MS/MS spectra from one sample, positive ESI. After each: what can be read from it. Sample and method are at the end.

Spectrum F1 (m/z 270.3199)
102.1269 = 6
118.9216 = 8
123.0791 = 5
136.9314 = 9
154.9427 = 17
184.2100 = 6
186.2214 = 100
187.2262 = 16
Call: The ion is C18H40N+. Likely class: Organonitrogen compounds. tR 369 s.
Peak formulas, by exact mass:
- 102.1269: C6H16N+
- 186.2214: C12H28N+ (loss of C6H12)

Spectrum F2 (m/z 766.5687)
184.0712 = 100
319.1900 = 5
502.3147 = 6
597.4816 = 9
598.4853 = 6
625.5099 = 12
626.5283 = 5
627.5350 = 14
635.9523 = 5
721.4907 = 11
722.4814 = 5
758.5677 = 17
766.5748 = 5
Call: The ion is C44H81NO7P+. Likely class: Glycerophospholipids. tR 462 s.
Peak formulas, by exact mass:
- 319.1900: C19H27O4+
- 627.5350: C41H71O4+
- 766.5748: precursor

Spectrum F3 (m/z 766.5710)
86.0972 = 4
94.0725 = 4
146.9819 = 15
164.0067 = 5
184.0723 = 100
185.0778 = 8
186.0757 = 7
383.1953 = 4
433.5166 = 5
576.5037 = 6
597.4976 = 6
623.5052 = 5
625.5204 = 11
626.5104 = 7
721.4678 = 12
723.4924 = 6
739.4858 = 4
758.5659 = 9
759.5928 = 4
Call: The ion is C44H81NO7P+. Likely class: Glycerophospholipids. tR 465 s.
Peak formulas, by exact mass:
- 86.0972: C5H12N+

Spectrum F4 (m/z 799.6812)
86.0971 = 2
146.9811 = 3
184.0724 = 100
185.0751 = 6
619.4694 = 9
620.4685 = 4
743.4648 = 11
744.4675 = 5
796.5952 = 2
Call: [M+H]+ of SM 41:2;O2, C46H91N2O6P. tR 514 s.

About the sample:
Sample origin: Homo sapiens
Mass spectrometer: maXis
Clinical group: inflammatory bowel disease
Material: blood serum
Dataset: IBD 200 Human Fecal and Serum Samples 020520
Tags: human, fecal, IBD
